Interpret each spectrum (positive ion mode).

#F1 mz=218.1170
190.0856 100 C11H12NO2+ (C2H4 lost)
218.1171 37 C13H16NO2+ precursor
160.0751 35 C10H10NO+ (C3H6O lost)
161.0821 20
146.0589 14 C9H8NO+ (C4H8O lost)
162.0900 11 C10H12NO+ (C3H4O lost)
191.0890 9
144.0805 7 C10H10N+ (C3H6O2 lost)
175.0623 6
189.0781 6
Call: Ion C13H16NO2+, likely [M+H]+ of C13H15NO2; structure open. Likely class: Quinolines and derivatives. Estimated probability 0.88. It comes off at 186 s.
Ranked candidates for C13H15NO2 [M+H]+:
- 6-ethoxy-2,3-dimethyl-1H-quinolin-4-one, CCOc1ccc2[nH]c(C)c(C)c(=O)c2c1 (0.35)
- (6-ethoxy-2-methylquinolin-4-yl)methanol, CCOc1ccc2nc(C)cc(CO)c2c1 (0.13)
- CCOc1cccc(=O)c2c(C)[nH]c(C)c12 (0.04)
- something else (0.48)

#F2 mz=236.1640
218.1535 100 C14H20NO+ (H2O lost)
190.1217 23 C12H16NO+ (C2H6O lost)
148.0746 22 C9H10NO+ (C5H12O lost)
174.0909 21 C11H12NO+ (C3H10O lost)
188.1064 20 C12H14NO+ (C2H8O lost)
202.1220 17
189.1135 12
176.1061 12 C11H14NO+ (C3H8O lost)
219.1570 11
160.0751 10
Call: Ion C14H22NO2+, likely [M+H]+ of C14H21NO2; structure open. Estimated probability 0.99. It comes off at 192 s.

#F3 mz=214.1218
186.0905 100 C12H12NO+ (C2H4 lost)
157.0876 41
214.1233 34 C14H16NO+ precursor
174.0909 23 C11H12NO+ (C3H4 lost)
160.0746 18 C10H10NO+ (C4H6 lost)
148.0733 16
185.0835 15
188.1050 15 C12H14NO+ (C2H2 lost)
202.1211 14
187.0938 12
Call: Composition C14H16NO+; not identified further. Estimated probability 0.99. It comes off at 195 s.

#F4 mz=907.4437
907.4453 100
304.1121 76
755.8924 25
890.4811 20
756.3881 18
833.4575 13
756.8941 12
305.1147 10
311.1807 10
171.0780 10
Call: No annotation. It comes off at 198 s.

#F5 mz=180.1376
109.0515 100
108.0434 66 C6H6NO+ (C5H12 lost)
110.0590 56 C6H8NO+ (C5H10 lost)
137.0823 52
138.0905 52 C8H12NO+ (C3H6 lost)
93.0331 8 C6H5O+ (C5H13N lost)
80.0502 5 C5H6N+
92.0487 5 C6H6N+ (C5H12O lost)
111.0626 4
139.0942 4
Call: Composition C11H18NO+; not identified further. Likely class: Phenol ethers. Estimated probability 1.00. It comes off at 205 s.

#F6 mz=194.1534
136.0752 100 C8H10NO+ (C4H10 lost)
165.1142 38
150.0901 31 C9H12NO+ (C3H8 lost)
122.0607 16 C7H8NO+ (C5H12 lost)
135.0425 15
137.0783 13
108.0447 8 C6H6NO+ (C6H14 lost)
107.0472 5 C7H7O+ (C5H13N lost)
138.0678 4
123.0665 4
Call: Ion C12H20NO+, likely [M+H]+ of C12H19NO; structure open. Likely class: Phenol ethers. Estimated probability 0.99. It comes off at 210 s.
Ranked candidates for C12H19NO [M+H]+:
- N-ethyl-4-methoxy-N-propylaniline, CCCN(CC)c1ccc(OC)cc1 (0.30)
- something else (0.70)

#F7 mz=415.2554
302.1707 100 C13H24N3O5+
171.0753 51 C7H11N2O3+
143.0808 32 C6H11N2O2+
86.0593 29 C4H8NO+
303.1731 28
189.1208 19
199.1453 15
132.0990 9
415.2564 9 C19H35N4O6+ precursor
86.0964 8 C5H12N+
Call: Ion C19H35N4O6+, likely [M+H]+ of C19H34N4O6; structure open. Likely class: Carboxylic acids and derivatives. Estimated probability 0.98. It comes off at 213 s.

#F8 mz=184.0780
140.0155 100 C6H6NOS+ (C3H8 lost)
109.0508 89
141.0225 84
108.0439 49 C6H6NO+ (C3H8S lost)
169.0545 43
137.0816 22
112.0231 10
80.0493 10 C5H6N+
145.0867 6
142.0283 6
Call: Ion C9H14NOS+, likely [M+H]+ of C9H13NOS; structure open. Estimated probability 0.79. It comes off at 213 s.

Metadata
Source given for the study: food metagenome
Acquired on: maXis
Method: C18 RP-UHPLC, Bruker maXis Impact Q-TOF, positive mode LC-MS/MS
Material: food and beverage
Extract: ethanol
Title: Global Foodomics dataset 3500
